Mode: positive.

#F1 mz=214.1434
- 65.0119[26]
- 69.0701[54] = C5H9+ (C6H11NO3 lost)
- 70.0655[49] = C4H8N+ (C7H12O3 lost)
- 83.0857[50] = C6H11+ (C5H9NO3 lost)
- 84.9598[42]
- 86.0965[34]
- 88.0760[115] = C4H10NO+ (C7H10O2 lost)
- 95.0490[26]
- 112.0757[39]
- 121.1015[43] = C9H13+ (C2H7NO3 lost)
- 126.1278[364] = C8H16N+ (C3H4O3 lost)
- 128.1073[27]
- 150.1282[111] = C10H16N+ (CH2O2 + H2O lost)
- 168.1384[999] = C10H18NO+ (CH2O2 lost)
- 169.1018[28]
- 172.1332[282] = C9H18NO2+ (C2H2O lost)
- 214.1439[641] = C11H20NO3+ (precursor)
What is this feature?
Ion C11H20NO3+, likely [M+H]+ of C11H19NO3; structure open. Retention time: 3.9 min.
Structure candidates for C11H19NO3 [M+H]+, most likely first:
  4-methyl-2-[[(Z)-4-oxopent-2-en-2-yl]amino]pentanoic acid, CC(=O)C=C(C)NC(CC(C)C)C(=O)O 0.30
  CCC(C)C(NC(C)=CC(C)=O)C(=O)O (in silico) 0.03
  none of these 0.67

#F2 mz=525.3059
- 70.0655[97] = C4H8N+
- 72.0811[271] = C4H10N+
- 84.0810[84] = C5H10N+
- 86.0965[999] = C5H12N+
- 93.0699[46] = C7H9+
- 120.0809[890] = C8H10N+
- 121.1021[69] = C9H13+
- 134.0443[95] = C4H8NO4+
- 149.0968[50] = C10H13O+
- 166.0869[111] = C9H12NO2+
- 183.2282[53]
- 219.1499[494] = C13H19N2O+
- 247.1451[358] = C14H19N2O2+
- 279.1707[286] = C15H23N2O3+
- 378.8211[57]
What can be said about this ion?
Ion C29H41N4O5+, likely [M+H]+ of C29H40N4O5; structure open. Retention time: 3.9 min.
Structure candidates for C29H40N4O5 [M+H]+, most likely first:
  CC(C)CC(NC(=O)C(NC(=O)C(N)Cc1ccccc1)C(C)C)C(=O)NC(Cc1ccccc1)C(=O)O (in silico) 0.18
  CCC(C)C(NC(=O)C(NC(=O)C(N)Cc1ccccc1)C(C)C)C(=O)NC(Cc1ccccc1)C(=O)O (in silico) 0.05
  none of these 0.77

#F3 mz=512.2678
- 86.0967[50]
- 93.0699[86] = C7H9+
- 95.0857[114] = C7H11+
- 105.0699[141] = C8H9+
- 107.0858[106] = C8H11+
- 109.1011[79] = C8H13+
- 119.0857[47] = C9H11+
- 121.1012[101] = C9H13+
- 126.0220[999] = C2H8NO3S+
- 130.0648[42]
- 135.1171[44] = C10H15+
- 145.1014[91] = C11H13+
- 147.1172[89] = C11H15+
- 149.1328[49] = C11H17+
- 157.1018[46] = C12H13+
- 159.1171[89] = C12H15+
- 161.1325[46] = C12H17+
- 197.1334[47]
- 208.0638[168] = C7H14NO4S+
- 323.2372[100]
- 333.2201[94]
- 351.2332[155] = C24H31O2+ (C2H11NO5S lost)
- 369.2436[128] = C24H33O3+ (C2H9NO4S lost)
- 387.2537[558] = C24H35O4+ (C2H7NO3S lost)
- 448.2526[119]
- 476.2476[95]
- 494.2578[113] = C26H40NO6S+ (H2O lost)
- 512.2658[167] = C26H42NO7S+ (precursor)
What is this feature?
Level 3: related to the [M+H-2H2O]+ ion of taurohyocholic acid, CC(CCC(=O)NCCS(=O)(=O)O)C1CCC2C3C(O)C(O)C4CC(O)CCC4(C)C3CCC12C, with +O2 (+31.9898 Da). Ion formula C26H42NO7S+. Treat the relationship as a lead only. Retention time: 3.9 min.

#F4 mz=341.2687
- 69.0702[178] = C5H9+
- 74.0717[43]
- 79.0545[68] = C6H7+
- 81.0701[268] = C6H9+
- 83.0856[151] = C6H11+
- 93.0701[200] = C7H9+
- 95.0492[204] = C6H7O+
- 95.0856[245] = C7H11+
- 97.0649[99] = C6H9O+
- 107.0855[125] = C8H11+
- 109.0649[999] = C7H9O+
- 109.1013[190] = C8H13+
- 111.0804[131] = C7H11O+
- 114.0549[101]
- 119.0859[38]
- 121.1013[206] = C9H13+
- 123.1174[90] = C9H15+
- 127.0756[40]
- 131.0856[38]
- 135.1172[64] = C10H15+
- 137.0962[43] = C9H13O+
- 137.1324[41] = C10H17+
- 149.1324[142] = C11H17+ (C9H20O4 lost)
- 165.0913[37]
- 182.1176[398]
- 209.1910[91] = C14H25O+ (C6H12O3 lost)
- 305.2478[39]
- 341.2674[83] = C20H37O4+ (precursor)
Best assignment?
Ion formula C20H37O4+; adduct and structure open. Retention time: 4.0 min.

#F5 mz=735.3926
- 70.0655[309] = C4H8N+
- 72.0811[352] = C4H10N+
- 85.9675[29]
- 86.0966[903] = C5H12N+
- 88.0389[31]
- 115.1401[27]
- 120.0808[529] = C8H10N+
- 136.0760[50] = C8H10NO+
- 141.1025[41] = C7H13N2O+
- 159.0924[49] = C10H11N2+
- 169.1334[33]
- 180.1015[65] = C10H14NO2+
- 183.1130[57] = C9H15N2O2+
- 201.1235[999] = C9H17N2O3+
- 216.1417[31]
- 229.1182[444] = C10H17N2O4+
- 279.1690[61]
- 344.1455[567]
- 417.9586[35]
- 429.2354[54]
- 457.2323[41] = C25H33N2O6+
- 694.9650[39]
Which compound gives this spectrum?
Ion C35H55N6O11+, likely [M+H]+ of C35H54N6O11; structure open. Retention time: 4.0 min.

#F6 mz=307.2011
- 55.0547[35]
- 67.0547[10]
- 69.0702[24]
- 81.0700[35]
- 83.0856[45] = C6H11+
- 85.0647[12]
- 93.0697[21]
- 95.0494[10]
- 95.0856[34]
- 109.1011[35]
- 121.1013[23]
- 122.0964[343] = C8H12N+ (C9H15NO3 lost)
- 123.1168[23]
- 126.0915[72] = C7H12NO+ (C10H15NO2 lost)
- 135.1166[11]
- 146.0636[11]
- 160.0794[10]
- 164.1072[98] = C10H14NO+ (C7H13NO2 lost)
- 182.1177[999] = C10H16NO2+ (C7H11NO lost)
- 183.1210[49]
- 247.1805[174] = C15H23N2O+ (C2H4O2 lost)
- 289.1886[25]
- 307.2019[77] = C17H27N2O3+ (precursor)
What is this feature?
Ion formula probably C17H27N2O3+. Retention time: 4.1 min.

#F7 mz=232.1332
- 57.0705[18]
- 60.0392[15]
- 85.0642[16]
- 134.0596[24]
- 156.1026[31]
- 159.1041[27]
- 162.0910[19]
- 175.0993[28]
- 176.1073[84] = C11H14NO+ (C3H4O lost)
- 189.1149[100] = C12H15NO+•
- 204.1021[28]
- 204.1384[999] = C13H18NO+ (CO lost)
- 205.1417[24]
- 208.9564[28]
- 232.1341[140] = C14H18NO2+ (precursor)
What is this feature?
Ion formula C14H18NO2+; adduct and structure open. Retention time: 4.1 min.

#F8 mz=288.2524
- 55.0548[84] = C4H7+
- 58.0656[146] = C3H8N+
- 60.0363[56]
- 67.0545[167] = C5H7+
- 69.0704[306] = C5H9+
- 81.0699[163] = C6H9+
- 83.0857[125] = C6H11+
- 85.0651[69] = C5H9O+
- 90.9768[808]
- 95.0491[486] = C6H7O+ (C10H27NO2 lost)
- 95.0857[313] = C7H11+ (C9H23NO3 lost)
- 107.0854[136] = C8H11+ (C8H23NO3 lost)
- 109.1010[96] = C8H13+ (C8H21NO3 lost)
- 111.1165[65] = C8H15+ (C8H19NO3 lost)
- 119.0859[111] = C9H11+ (C7H23NO3 lost)
- 121.1010[136] = C9H13+ (C7H21NO3 lost)
- 123.1168[64] = C9H15+ (C7H19NO3 lost)
- 131.0850[66] = C10H11+ (C6H23NO3 lost)
- 133.1014[117] = C10H13+ (C6H21NO3 lost)
- 147.1164[91] = C11H15+ (C5H19NO3 lost)
- 149.8835[79]
- 197.0602[74]
- 220.9345[100]
- 252.2316[817] = C16H30NO+ (2 H2O lost)
- 270.2427[999] = C16H32NO2+ (H2O lost)
- 288.2526[659] = C16H34NO3+ (precursor)
Annotation?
Ion C16H34NO3+, likely [M+H]+ of C16H33NO3; structure open. Retention time: 4.1 min.

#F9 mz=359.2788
- 67.0546[189] = C5H7+
- 69.0703[263] = C5H9+
- 79.0545[205] = C6H7+
- 81.0700[999] = C6H9+
- 83.0856[160] = C6H11+
- 93.0700[474] = C7H9+
- 95.0491[187] = C6H7O+
- 95.0856[884] = C7H11+
- 107.0854[387] = C8H11+
- 109.0649[541] = C7H9O+
- 109.1013[631] = C8H13+
- 117.0700[99] = C9H9+
- 119.0858[267] = C9H11+
- 121.1014[574] = C9H13+
- 123.1169[328] = C9H15+
- 133.1012[169] = C10H13+
- 135.1167[616] = C10H15+
- 137.0964[193] = C9H13O+
- 137.1327[355] = C10H17+
- 145.1011[102] = C11H13+
- 149.1324[345] = C11H17+
- 159.1173[229] = C12H15+
- 161.1328[110] = C12H17+ (C8H22O5 lost)
- 177.1638[230] = C13H21+ (C7H18O5 lost)
- 195.1391[108] = C12H19O2+ (C8H20O3 lost)
- 249.1848[288]
- 305.2468[598] = C20H33O2+ (3 H2O lost)
- 341.2509[142]
Which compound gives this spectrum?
Ion C20H39O5+, likely [M+H]+ of C20H38O5; structure open. Retention time: 4.2 min.

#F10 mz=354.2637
- 69.0704[177] = C5H9+
- 81.0701[196] = C6H9+
- 83.0855[93] = C6H11+
- 93.0699[162] = C7H9+
- 95.0856[172] = C7H11+
- 105.0701[194] = C8H9+
- 107.0855[251] = C8H11+
- 109.1015[183] = C8H13+
- 119.0852[143] = C9H11+
- 121.1016[185] = C9H13+
- 123.1169[86] = C9H15+
- 126.0220[260]
- 131.0856[89] = C10H11+
- 133.1019[132] = C10H13+
- 135.1170[98] = C10H15+
- 145.1012[98] = C11H13+
- 149.0967[79] = C10H13O+
- 161.1323[73] = C12H17+ (C8H19NO4 lost)
- 185.1329[94] = C14H17+ (C6H19NO4 lost)
- 211.1485[200]
- 229.1592[75]
- 276.2317[265] = C18H30NO+ (C2H6O3 lost)
- 277.2144[74]
- 294.2422[999] = C18H32NO2+ (C2H4O2 lost)
- 298.1069[243]
- 305.0704[80]
- 336.2518[178] = C20H34NO3+ (H2O lost)
- 354.2672[319] = C20H36NO4+ (precursor)
Identity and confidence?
Ion formula C20H36NO4+; adduct and structure open. Retention time: 4.2 min.

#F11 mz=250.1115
- 62.9932[47]
- 67.0548[74] = C5H7+ (C6H9N5S lost)
- 69.0703[87] = C5H9+ (C6H7N5S lost)
- 81.0702[61] = C6H9+ (C5H7N5S lost)
- 95.0857[76] = C7H11+ (C4H5N5S lost)
- 109.1016[66] = C8H13+ (C3H3N5S lost)
- 149.1323[60]
- 180.1751[82]
- 182.0497[999] = C6H8N5S+ (C5H8 lost)
- 194.0504[89] = C7H8N5S+ (C4H8 lost)
- 195.8310[48]
- 204.1361[53]
- 219.1750[65]
- 231.1397[50]
- 250.1122[474] = C11H16N5S+ (precursor)
Which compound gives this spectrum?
Ion C11H16N5S+, likely [M+H]+ of C11H15N5S; structure open. Retention time: 4.2 min.
Structure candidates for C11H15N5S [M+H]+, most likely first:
  N-(3-methylbut-2-enyl)-2-methylsulfanyl-7H-purin-6-amine, CSc1nc(NCC=C(C)C)c2[nH]cnc2n1 0.22
  none of these 0.78

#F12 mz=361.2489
- 60.0449[74] = C2H6NO+
- 67.0545[47] = C5H7+
- 69.0703[30]
- 81.0701[67] = C6H9+
- 93.0699[49] = C7H9+
- 95.0856[77] = C7H11+
- 107.0855[24]
- 109.1012[65] = C8H13+
- 119.0856[21]
- 121.1014[21]
- 123.1168[24]
- 129.0699[54] = C10H9+
- 130.0652[919] = C9H8N+
- 131.0686[20]
- 132.0807[77] = C9H10N+
- 133.1011[20]
- 135.1168[26]
- 137.1326[28]
- 156.0810[999] = C11H10N+
- 157.0844[71]
- 173.1076[22]
- 174.0915[549] = C11H12NO+ (C10H21NO2 lost)
- 175.0955[27]
- 191.1180[344] = C11H15N2O+ (C10H18O2 lost)
- 325.2280[126] = C21H29N2O+ (2 H2O lost)
- 343.2379[450] = C21H31N2O2+ (H2O lost)
- 344.2409[27]
- 361.2487[88] = C21H33N2O3+ (precursor)
What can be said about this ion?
Ion formula probably C21H33N2O3+. Retention time: 4.2 min.

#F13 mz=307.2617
- 55.0547[156] = C4H7+
- 69.0703[671] = C5H9+
- 81.0702[999] = C6H9+
- 82.0652[769]
- 83.0856[467] = C6H11+
- 85.0651[223] = C5H9O+
- 93.0698[179] = C7H9+
- 94.0655[187]
- 95.0492[672] = C6H7O+
- 95.0857[955] = C7H11+
- 97.1016[228] = C7H13+
- 107.0854[491] = C8H11+
- 109.0649[508] = C7H9O+ (C13H26O lost)
- 109.1012[710] = C8H13+ (C12H22O2 lost)
- 111.0801[475] = C7H11O+ (C13H24O lost)
- 119.0856[286] = C9H11+ (C11H24O2 lost)
- 121.1006[176] = C9H13+ (C11H22O2 lost)
- 122.0962[161]
- 123.1169[284] = C9H15+ (C11H20O2 lost)
- 135.1171[206] = C10H15+ (C10H20O2 lost)
- 137.1328[196] = C10H17+ (C10H18O2 lost)
- 177.1629[153] = C13H21+ (C7H14O2 lost)
- 180.1019[299]
- 181.1043[163]
- 182.1176[766]
- 289.2532[198] = C20H33O+ (H2O lost)
- 290.2477[460]
- 307.2651[192] = C20H35O2+ (precursor)
What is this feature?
Ion formula C20H35O2+; adduct and structure open. Retention time: 4.2 min.

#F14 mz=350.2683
- 55.0548[360] = C4H7+
- 57.0705[219] = C4H9+
- 60.0448[478] = C2H6NO+
- 67.0546[244] = C5H7+
- 69.0702[402] = C5H9+
- 79.0545[116] = C6H7+
- 81.0701[323] = C6H9+
- 82.0654[470] = C5H8N+
- 83.0856[264] = C6H11+
- 90.9767[268]
- 91.0539[344] = C7H7+
- 93.0700[846] = C7H9+
- 94.0651[564] = C6H8N+
- 95.0494[204] = C6H7O+
- 95.0856[199] = C7H11+
- 97.1013[690] = C7H13+
- 105.0700[214] = C8H9+
- 107.0858[416] = C8H11+
- 109.1011[183] = C8H13+
- 133.1014[197] = C10H13+
- 136.0754[216] = C8H10NO+
- 145.1013[115] = C11H13+
- 152.1074[414] = C9H14NO+ (C12H22O2 lost)
- 181.1586[999] = C12H21O+ (C9H15NO2 lost)
- 273.2203[254] = C19H29O+ (C2H7NO2 lost)
- 290.2465[331] = C19H32NO+ (C2H4O2 lost)
- 332.2578[276] = C21H34NO2+ (H2O lost)
- 350.2702[212] = C21H36NO3+ (precursor)
Best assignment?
Ion formula C21H36NO3+; adduct and structure open. Retention time: 4.3 min.

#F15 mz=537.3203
- 57.0701[37]
- 60.0812[317] = C3H10N+
- 67.0548[80] = C5H7+
- 81.0704[79] = C6H9+
- 84.0809[53] = C5H10N+
- 85.0285[999] = C4H5O2+
- 86.0961[64] = C5H12N+
- 95.0855[117] = C7H11+
- 107.0853[60] = C8H11+
- 121.1015[112] = C9H13+
- 126.0218[744] = C2H8NO3S+
- 131.0987[53]
- 133.1012[81] = C10H13+
- 135.1175[70] = C10H15+
- 144.1019[255] = C7H14NO2+
- 148.0038[757]
- 223.2058[81] = C15H27O+
- 287.2206[122] = C16H31O4+
- 358.2061[93] = C18H32NO4S+ (C7H17NO4 lost)
- 395.2550[71]
- 411.3201[77] = C23H43N2O4+ (C2H6O4S lost)
- 412.3048[483] = C23H42NO5+ (C2H7NO3S lost)
- 447.3450[67] = C23H47N2O6+ (C2H2O2S lost)
- 502.2604[104]
- 537.3224[814] = C25H49N2O8S+ (precursor)
Identity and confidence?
Ion C25H49N2O8S+, likely [M+H]+ of C25H48N2O8S; structure open. Retention time: 4.3 min.
Structure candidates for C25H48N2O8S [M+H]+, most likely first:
  C[N+](C)(C)CC(CC(=O)[O-])OC(=O)CCCCCCCCCCCCCCC(=O)NCCS(=O)(=O)O (in silico) 0.21
  none of these 0.79

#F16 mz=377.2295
- 67.0547[65] = C5H7+
- 69.0702[41] = C5H9+
- 72.0810[65]
- 79.0546[68] = C6H7+
- 81.0700[183] = C6H9+
- 85.0649[40] = C5H9O+
- 91.0543[52] = C7H7+
- 93.0699[64] = C7H9+
- 95.0854[78] = C7H11+
- 97.0649[41] = C6H9O+
- 105.0703[53] = C8H9+
- 107.0857[66] = C8H11+
- 109.0646[43] = C7H9O+
- 117.0704[37] = C9H9+
- 119.0855[48] = C9H11+
- 121.1012[48] = C9H13+
- 122.0800[38]
- 126.0215[41]
- 131.0855[50] = C10H11+
- 133.1016[41] = C10H13+
- 135.1167[46] = C10H15+
- 145.1011[40] = C11H13+
- 149.1324[40] = C11H17+
- 342.2438[40]
- 359.2195[236] = C20H32NaO4+ (H2O lost)
- 359.2702[208]
- 360.2664[48]
- 377.2310[999] = C20H34NaO5+ (precursor)
Best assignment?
Ion C20H34NaO5+, likely [M+Na]+ of C20H34O5; structure open. Retention time: 4.3 min.
Structure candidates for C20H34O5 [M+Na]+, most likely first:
  dinoprost, CCCCCC(O)C=CC1C(O)CC(O)C1CC=CCCCC(=O)O 0.34
  6-beta-Prostaglandin I1, CCCCCC(O)C=CC1C(O)CC2OC(CCCCC(=O)O)CC21 0.09
  Prostaglandin H1, CCCCCC(O)C=CC1C2CC(OO2)C1CCCCCCC(=O)O 0.07
  none of these 0.50

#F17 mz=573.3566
- 81.0701[168] = C6H9+
- 95.0856[280] = C7H11+
- 97.1014[178] = C7H13+
- 109.1014[198] = C8H13+
- 121.1011[199] = C9H13+
- 126.0220[925] = C2H8NO3S+
- 145.1012[174] = C11H13+
- 147.1170[168] = C11H15+
- 157.1013[145] = C12H13+
- 159.1170[316] = C12H15+
- 161.1326[241] = C12H17+
- 173.1325[153] = C13H17+
- 175.1480[141] = C13H19+
- 187.1482[145] = C14H19+
- 199.1486[211] = C15H19+
- 209.1334[155] = C16H17+
- 211.1480[189] = C16H19+
- 213.1641[173] = C16H21+
- 253.1952[397] = C19H25+
- 267.2107[216] = C20H27+
- 269.1898[382] = C19H25O+
- 349.2885[303]
- 367.3000[247] = C26H39O+
- 377.2839[542]
- 395.2955[486]
- 502.3005[720] = C29H44NO4S+ (H9NO3 lost)
- 520.3091[999] = C29H46NO5S+ (2 H2O + NH3 lost)
- 521.3153[207]
Identity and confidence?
Ion C29H53N2O7S+, likely [M+NH4]+ of C29H49NO7S; structure open. Retention time: 4.4 min.

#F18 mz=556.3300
- 81.0701[216] = C6H9+
- 95.0855[376] = C7H11+
- 97.1013[240] = C7H13+
- 107.0855[195] = C8H11+
- 109.1012[255] = C8H13+
- 119.0859[185] = C9H11+
- 126.0220[999] = C2H8NO3S+
- 145.1012[242] = C11H13+
- 147.1167[235] = C11H15+
- 157.1013[191] = C12H13+
- 159.1172[359] = C12H15+
- 161.1326[314] = C12H17+
- 173.1329[181] = C13H17+
- 175.1482[202] = C13H19+
- 187.1479[184] = C14H19+
- 199.1478[241] = C15H19+
- 209.1333[231] = C16H17+
- 211.1475[237] = C16H19+
- 251.1793[185] = C19H23+
- 253.1948[440] = C19H25+
- 267.2126[204]
- 269.1903[490] = C19H25O+
- 349.2887[387] = C26H37+
- 367.2999[377] = C26H39O+ (C3H11NO6S lost)
- 377.2848[751] = C27H37O+ (C2H13NO6S lost)
- 395.2942[634] = C27H39O2+ (C2H11NO5S lost)
- 502.2990[616] = C29H44NO4S+ (3 H2O lost)
- 520.3086[491] = C29H46NO5S+ (2 H2O lost)
Identity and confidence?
Ion C29H50NO7S+, likely [M+H]+ of C29H49NO7S; structure open. Class: Steroids and steroid derivatives. Retention time: 4.4 min.

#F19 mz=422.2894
- 67.0546[67] = C5H7+
- 74.0715[360]
- 81.0701[270] = C6H9+
- 93.0702[111] = C7H9+
- 95.0856[135] = C7H11+
- 97.1012[119] = C7H13+
- 107.0856[116] = C8H11+
- 109.1014[72] = C8H13+
- 123.1170[121] = C9H15+
- 125.0964[116] = C8H13O+
- 145.1012[72] = C11H13+
- 149.1328[117] = C11H17+
- 159.1170[154] = C12H15+
- 173.1174[186] = C9H17O3+
- 189.1121[136] = C9H17O4+
- 195.1377[67] = C12H19O2+
- 197.1331[69] = C15H17+
- 211.1485[66] = C16H19+
- 223.1485[66] = C17H19+ (C7H21NO5 lost)
- 243.1383[72]
- 277.2169[198] = C18H29O2+ (C6H11NO3 lost)
- 305.2254[287] = C23H29+ (CH11NO5 lost)
- 323.2382[338] = C23H31O+ (CH9NO4 lost)
- 333.2210[157] = C24H29O+ (H11NO4 lost)
- 351.2324[999] = C24H31O2+ (H9NO3 lost)
- 369.2427[872] = C24H33O3+ (2 H2O + NH3 lost)
- 387.2539[621] = C24H35O4+ (H2O + NH3 lost)
- 388.2563[120]
Best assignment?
Ion formula C24H40NO5+; adduct and structure open. Class: Steroids and steroid derivatives. Retention time: 4.4 min.

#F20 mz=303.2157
- 67.0548[69] = C5H7+
- 79.0545[76] = C6H7+
- 81.0700[70] = C6H9+
- 83.0857[67] = C6H11+
- 93.0698[150] = C7H9+
- 95.0855[102] = C7H11+
- 107.0854[135] = C8H11+ (C8H20O5 lost)
- 109.1013[54] = C8H13+ (C8H18O5 lost)
- 119.0858[63] = C9H11+ (C7H20O5 lost)
- 121.1012[265] = C9H13+ (C7H18O5 lost)
- 124.0758[140]
- 131.0858[75] = C10H11+ (C6H20O5 lost)
- 133.1014[77] = C10H13+ (C6H18O5 lost)
- 135.1167[86] = C10H15+ (C6H16O5 lost)
- 137.0966[76] = C9H13O+ (C7H18O4 lost)
- 147.1168[70] = C11H15+ (C5H16O5 lost)
- 149.0962[34]
- 151.1118[95] = C10H15O+ (C6H16O4 lost)
- 153.0910[29]
- 180.1019[600]
- 181.1046[55]
- 213.1645[56] = C16H21+ (H10O5 lost)
- 231.1735[117] = C16H23O+ (H8O4 lost)
- 243.1494[298]
- 249.1587[33]
- 249.1848[999] = C16H25O2+ (3 H2O lost)
- 250.1878[111]
- 267.1953[88] = C16H27O3+ (2 H2O lost)
Identity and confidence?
Ion C16H31O5+, likely [M+H]+ of C16H30O5; structure open. Retention time: 4.4 min.
